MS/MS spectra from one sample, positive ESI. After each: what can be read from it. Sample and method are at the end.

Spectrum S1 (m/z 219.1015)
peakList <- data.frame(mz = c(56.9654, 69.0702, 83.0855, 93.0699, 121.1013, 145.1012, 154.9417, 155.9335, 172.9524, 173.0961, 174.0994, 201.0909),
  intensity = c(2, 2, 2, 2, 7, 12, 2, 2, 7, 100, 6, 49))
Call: Level 3: related to the [M+H]+ ion of 8,9-epoxy-14-oxo-germacra-1,10E,4,5Z,7,11-trienolide, C=C1C(=O)OC2C=C(C)CCC=C(C=O)C3OC3C12, with -C2H2O (-42.0106 Da). Formula C13H14O3, [M+H]+. Treat the relationship as a lead only. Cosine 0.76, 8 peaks. Observed at 5.9 min.
Peaks: 201.0909 C13H13O2+ (loss of H2O) | 173.0961 C12H13O+ (loss of CH2O2) | 145.1012 C11H13+ (loss of C2H2O3) | 93.0699 C7H9+

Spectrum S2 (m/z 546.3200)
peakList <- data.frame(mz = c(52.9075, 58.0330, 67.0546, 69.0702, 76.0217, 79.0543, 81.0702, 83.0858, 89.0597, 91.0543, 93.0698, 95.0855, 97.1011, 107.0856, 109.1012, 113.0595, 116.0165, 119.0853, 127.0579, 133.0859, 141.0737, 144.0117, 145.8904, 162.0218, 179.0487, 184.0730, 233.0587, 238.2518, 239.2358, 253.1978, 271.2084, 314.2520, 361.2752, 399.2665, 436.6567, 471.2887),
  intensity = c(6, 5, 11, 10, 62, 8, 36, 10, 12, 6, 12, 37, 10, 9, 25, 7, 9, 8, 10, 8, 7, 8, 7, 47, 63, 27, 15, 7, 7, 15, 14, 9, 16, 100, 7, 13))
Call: C26H48N3O7S+; most likely C26H47N3O7S as [M+H]+. No structure assigned. Class: Carboxylic acids and derivatives. (p = 0.91). Observed at 5.9 min.
Peaks: 471.2887 C24H43N2O5S+ (loss of C2H5NO2) | 399.2665 C21H39N2O3S+ | 314.2520 C18H36NOS+ | 271.2084 C16H31OS+ | 253.1978 C16H29S+ | 233.0587 C8H13N2O4S+ | 184.0730 C9H12O4+• | 162.0218 C5H8NO3S+ | 144.0117 C5H6NO2S+ | 141.0737 C8H13S+ | 127.0579 C7H11S+ | 119.0853 C9H11+ | 116.0165 C4H6NOS+ | 113.0595 C6H9O2+ | 109.1012 C8H13+ | 107.0856 C8H11+ | 97.1011 C7H13+ | 95.0855 C7H11+ | 93.0698 C7H9+ | 91.0543 C7H7+ | 83.0858 C6H11+ | 81.0702 C6H9+ | 79.0543 C6H7+ | 76.0217 C2H6NS+ | 69.0702 C5H9+ | 67.0546 C5H7+

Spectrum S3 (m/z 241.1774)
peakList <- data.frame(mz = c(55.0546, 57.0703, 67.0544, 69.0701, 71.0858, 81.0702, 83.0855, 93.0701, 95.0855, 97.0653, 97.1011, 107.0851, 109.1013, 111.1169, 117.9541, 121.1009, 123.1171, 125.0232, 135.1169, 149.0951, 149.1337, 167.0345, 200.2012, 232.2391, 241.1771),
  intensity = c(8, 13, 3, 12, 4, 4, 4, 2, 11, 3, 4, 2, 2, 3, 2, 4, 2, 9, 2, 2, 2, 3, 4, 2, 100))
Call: C12H26NaO3+; most likely C12H26O3 as [M+Na]+. No structure assigned. Class: Organooxygen compounds. This ion alone may not settle the call. (p = 0.93). Observed at 5.8 min.
Peaks: 241.1771 C12H26NaO3+ (precursor) | 135.1169 C10H15+ | 123.1171 C9H15+ | 121.1009 C9H13+ | 111.1169 C8H15+ | 109.1013 C8H13+ | 107.0851 C8H11+ | 97.1011 C7H13+ | 97.0653 C6H9O+ | 95.0855 C7H11+ | 93.0701 C7H9+ | 83.0855 C6H11+ | 81.0702 C6H9+ | 71.0858 C5H11+ | 69.0701 C5H9+ | 67.0544 C5H7+ | 57.0703 C4H9+ | 55.0546 C4H7+

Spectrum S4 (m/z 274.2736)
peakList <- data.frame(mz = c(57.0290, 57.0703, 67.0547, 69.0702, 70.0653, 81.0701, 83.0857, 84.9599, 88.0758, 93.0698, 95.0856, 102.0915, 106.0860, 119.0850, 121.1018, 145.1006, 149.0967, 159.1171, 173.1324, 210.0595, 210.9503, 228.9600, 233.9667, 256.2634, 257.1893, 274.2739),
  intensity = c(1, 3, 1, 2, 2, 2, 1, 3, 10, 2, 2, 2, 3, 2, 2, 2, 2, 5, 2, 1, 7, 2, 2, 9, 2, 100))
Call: The ion is C16H36NO2+. (p = 1.00). Observed at 6.2 min.
Peaks: 274.2739 C16H36NO2+ (precursor) | 256.2634 C16H34NO+ (loss of H2O) | 121.1018 C9H13+ | 95.0856 C7H11+ | 93.0698 C7H9+ | 83.0857 C6H11+ | 81.0701 C6H9+ | 69.0702 C5H9+ | 67.0547 C5H7+ | 57.0703 C4H9+

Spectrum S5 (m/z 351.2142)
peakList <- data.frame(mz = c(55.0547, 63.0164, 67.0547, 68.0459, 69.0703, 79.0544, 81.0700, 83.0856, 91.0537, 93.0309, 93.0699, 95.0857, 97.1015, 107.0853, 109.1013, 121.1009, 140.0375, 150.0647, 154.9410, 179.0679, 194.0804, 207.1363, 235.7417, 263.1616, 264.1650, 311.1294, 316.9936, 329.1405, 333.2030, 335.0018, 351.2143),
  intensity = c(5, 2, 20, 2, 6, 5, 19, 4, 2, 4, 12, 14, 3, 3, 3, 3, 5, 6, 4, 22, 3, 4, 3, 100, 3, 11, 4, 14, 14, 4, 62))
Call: C18H32NaO5+; most likely C18H32O5 as [M+Na]+. No structure assigned. (p = 0.98). Observed at 5.9 min.
Peaks: 351.2143 C18H32NaO5+ (precursor) | 333.2030 C18H30NaO4+ (loss of H2O) | 263.1616 C14H24NaO3+ (loss of C4H8O2) | 179.0679 C8H12NaO3+ | 95.0857 C7H11+ | 93.0699 C7H9+ | 93.0309 C4H6NaO+ | 81.0700 C6H9+ | 79.0544 C6H7+ | 69.0703 C5H9+ | 67.0547 C5H7+ | 55.0547 C4H7+

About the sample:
Sample origin: Mus musculus
MS platform: Q Exactive
Sample metadata: extract: methanol-water (4:1); material: serum; method: C18 reverse phase, positive mode, Q Exactive; strain: C57BL/6N; treatment: sleep deprivation
Data set: ONR Primary - plasma
